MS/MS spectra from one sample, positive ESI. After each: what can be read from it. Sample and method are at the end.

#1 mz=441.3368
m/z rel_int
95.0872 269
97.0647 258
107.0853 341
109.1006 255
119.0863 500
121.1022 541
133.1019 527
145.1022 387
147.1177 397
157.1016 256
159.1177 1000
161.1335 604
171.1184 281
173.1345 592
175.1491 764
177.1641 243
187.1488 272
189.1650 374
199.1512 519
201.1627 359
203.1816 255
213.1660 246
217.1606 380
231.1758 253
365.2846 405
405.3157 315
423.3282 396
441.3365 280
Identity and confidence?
Peaks explained: 175.1491 C13H19+, 159.1177 C12H15+. Level 3: related to the [M+H]+ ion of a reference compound, C=C(C)C1CCC2(C(=O)O)CCC3(C)C(CCC4C5(C)CCC(=O)C(C)(C)C5C(O)CC43C)C12, with -CH2O (-30.0106 Da). So [M+H]+ of C29H44O3. Treat the relationship as a lead only. Observed at 6.9 min.

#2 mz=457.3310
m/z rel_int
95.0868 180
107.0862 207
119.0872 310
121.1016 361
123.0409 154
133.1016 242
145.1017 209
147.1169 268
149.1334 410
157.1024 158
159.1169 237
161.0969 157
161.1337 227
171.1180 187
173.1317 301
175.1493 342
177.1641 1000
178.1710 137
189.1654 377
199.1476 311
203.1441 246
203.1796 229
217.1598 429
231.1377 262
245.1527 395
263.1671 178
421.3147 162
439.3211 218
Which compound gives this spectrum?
Fragments: 217.1598 C15H21O+, 177.1641 C13H21+. Likely formula C29H44O4 ([M+H]+, ion C29H45O4+). (p = 0.80). Observed at 7.1 min.

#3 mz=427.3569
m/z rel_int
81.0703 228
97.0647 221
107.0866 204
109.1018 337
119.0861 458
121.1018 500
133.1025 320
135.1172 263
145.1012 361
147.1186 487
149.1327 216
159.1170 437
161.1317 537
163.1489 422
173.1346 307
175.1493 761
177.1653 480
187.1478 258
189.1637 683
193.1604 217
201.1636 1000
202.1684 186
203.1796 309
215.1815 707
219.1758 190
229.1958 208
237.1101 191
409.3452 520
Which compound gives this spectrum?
Assigned ions: 215.1815 C16H23+, 201.1636 C15H21+, 175.1493 C13H19+. Composition C29H47O2+; not identified further. (p = 1.00). Observed at 8.1 min.

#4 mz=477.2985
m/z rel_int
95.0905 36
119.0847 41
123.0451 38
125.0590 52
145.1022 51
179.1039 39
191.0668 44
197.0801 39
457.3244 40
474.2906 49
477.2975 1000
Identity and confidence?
Composition C29H42NaO4+; not identified further. Another ion of the same compound would help confirm this. (p = 0.96). Observed at 6.9 min.

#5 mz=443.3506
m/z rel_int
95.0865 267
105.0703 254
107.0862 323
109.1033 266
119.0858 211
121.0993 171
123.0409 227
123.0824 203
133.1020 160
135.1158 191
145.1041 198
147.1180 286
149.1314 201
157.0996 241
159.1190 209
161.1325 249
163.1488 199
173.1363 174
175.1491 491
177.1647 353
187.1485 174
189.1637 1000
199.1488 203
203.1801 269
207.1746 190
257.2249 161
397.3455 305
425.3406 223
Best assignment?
Assigned ions: 189.1637 C14H21+, 177.1647 C13H21+, 175.1491 C13H19+, 107.0862 C8H11+. Composition C29H47O3+; not identified further. (p = 0.99). Observed at 7.6 min.
Ranked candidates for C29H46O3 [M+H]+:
CC(=O)C1CCC2(C=O)CCC3(C)C(CCC4C5(C)CCC(O)C(C)(C)C5CCC43C)C12 18%
C=C(C)C1CCC2(C(=O)O)CCC3C(CCC4C3(C)CCC3C(C)(C)C(O)CCC34C)C12 8%
something else 74%

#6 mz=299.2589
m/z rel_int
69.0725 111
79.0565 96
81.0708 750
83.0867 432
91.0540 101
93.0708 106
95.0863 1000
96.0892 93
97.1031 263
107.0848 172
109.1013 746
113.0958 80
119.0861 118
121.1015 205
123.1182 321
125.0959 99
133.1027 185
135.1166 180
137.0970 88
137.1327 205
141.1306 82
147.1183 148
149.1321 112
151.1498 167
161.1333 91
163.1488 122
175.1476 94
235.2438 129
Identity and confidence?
Fragments: 95.0863 C7H11+, 81.0708 C6H9+. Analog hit: FA 18:2;O | [M+H]+ | delta +2.0157 | +H2. That gives C18H34O3 ([M+H]+). Reads as two more hydrogens (a reduced form). The formula is firmer than the structure. Observed at 7.1 min.

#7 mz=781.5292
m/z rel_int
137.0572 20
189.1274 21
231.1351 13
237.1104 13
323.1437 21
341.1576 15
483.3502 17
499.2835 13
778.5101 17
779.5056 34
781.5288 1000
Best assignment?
No annotation. Observed at 6.9 min.

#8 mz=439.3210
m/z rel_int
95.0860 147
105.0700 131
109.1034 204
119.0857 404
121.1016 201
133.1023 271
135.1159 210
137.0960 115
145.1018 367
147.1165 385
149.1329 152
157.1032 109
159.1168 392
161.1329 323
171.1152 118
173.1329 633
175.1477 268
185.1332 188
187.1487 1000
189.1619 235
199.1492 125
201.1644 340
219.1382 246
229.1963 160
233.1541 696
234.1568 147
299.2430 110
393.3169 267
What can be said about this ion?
Composition C29H43O3+; not identified further. (p = 1.00). Observed at 6.4 min.

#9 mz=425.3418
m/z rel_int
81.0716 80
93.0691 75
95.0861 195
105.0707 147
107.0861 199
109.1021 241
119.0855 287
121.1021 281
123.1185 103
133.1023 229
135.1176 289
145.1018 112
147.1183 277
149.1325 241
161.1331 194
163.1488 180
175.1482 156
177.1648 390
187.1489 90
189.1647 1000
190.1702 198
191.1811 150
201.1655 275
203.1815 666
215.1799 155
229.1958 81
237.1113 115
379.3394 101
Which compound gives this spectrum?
Peaks explained: 203.1815 C15H23+, 189.1647 C14H21+, 177.1648 C13H21+. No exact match. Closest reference: 3-Hydroxy-11-ursen-28,13-olide, CC1CCC23CCC4(C)C5(C)CCC6C(C)(C)C(O)CCC6(C)C5C=CC4(OC2=O)C3C1C ([M+H-H2O]+ 437.3414), shifted by -12.0000 (-C). That gives C29H45O2+. Treat the relationship as a lead only. Observed at 7.4 min.

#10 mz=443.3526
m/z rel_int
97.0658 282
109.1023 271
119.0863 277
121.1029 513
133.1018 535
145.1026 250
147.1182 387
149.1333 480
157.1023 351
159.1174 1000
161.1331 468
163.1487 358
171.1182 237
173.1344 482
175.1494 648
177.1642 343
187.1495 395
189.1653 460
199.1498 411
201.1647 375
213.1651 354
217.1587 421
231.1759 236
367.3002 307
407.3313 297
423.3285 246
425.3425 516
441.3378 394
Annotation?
Main product ions: 425.3425 C29H45O2+, 175.1494 C13H19+, 173.1344 C13H17+, 159.1174 C12H15+, 133.1018 C10H13+, 121.1029 C9H13+. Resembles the [M+H]+ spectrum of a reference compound (C=C(C)C1CCC2(C(=O)O)CCC3(C)C(CCC4C5(C)CCC(=O)C(C)(C)C5C(O)CC43C)C12, m/z 471.3469); the precursor differs by -CO. Likely C29H46O3, observed as [M+H]+. The link is tentative. Observed at 6.9 min.

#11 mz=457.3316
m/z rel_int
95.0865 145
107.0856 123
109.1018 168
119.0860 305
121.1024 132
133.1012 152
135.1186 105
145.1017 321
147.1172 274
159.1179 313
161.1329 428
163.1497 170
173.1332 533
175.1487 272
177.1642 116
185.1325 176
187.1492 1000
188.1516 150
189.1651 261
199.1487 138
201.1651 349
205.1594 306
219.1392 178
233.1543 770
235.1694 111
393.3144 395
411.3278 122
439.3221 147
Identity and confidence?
Peaks explained: 393.3144 C28H41O+, 233.1543 C15H21O2+, 201.1651 C15H21+, 187.1492 C14H19+, 173.1332 C13H17+, 161.1329 C12H17+. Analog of Platanic acid (CC(=O)C1CCC2(C(=O)O)CCC3(C)C(CCC4C5(C)CCC(O)C(C)(C)C5CCC43C)C12); mass difference -2.0157, -H2. Likely C29H44O4, observed as [M+H]+. Treat the relationship as a lead only. Observed at 6.4 min.

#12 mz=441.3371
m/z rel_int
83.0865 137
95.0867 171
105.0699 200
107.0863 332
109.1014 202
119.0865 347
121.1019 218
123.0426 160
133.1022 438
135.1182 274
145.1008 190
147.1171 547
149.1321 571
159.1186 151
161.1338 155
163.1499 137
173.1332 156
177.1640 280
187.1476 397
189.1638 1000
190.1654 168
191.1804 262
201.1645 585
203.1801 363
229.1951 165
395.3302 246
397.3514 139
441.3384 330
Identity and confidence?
Assigned ions: 201.1645 C15H21+, 189.1638 C14H21+, 149.1321 C11H17+. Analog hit: arjunic acid | CC1(C)CCC2(C(=O)O)CCC3(C)C(=CCC4C5(C)CC(O)C(O)C(C)(C)C5CCC43C)C2C1O | [M+H-H2O]+ | delta -30.0106 | -CH2O. Ion formula C29H45O3+. The link is tentative. Observed at 7.7 min.

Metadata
Organism or sample type: Ceratotherium simum simum
MS platform: maXis
Preparation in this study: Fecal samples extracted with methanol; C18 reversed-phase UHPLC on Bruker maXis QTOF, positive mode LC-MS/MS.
Material: feces
Extract: methanol
Method: C18 UHPLC, Bruker maXis QTOF, positive mode
Title: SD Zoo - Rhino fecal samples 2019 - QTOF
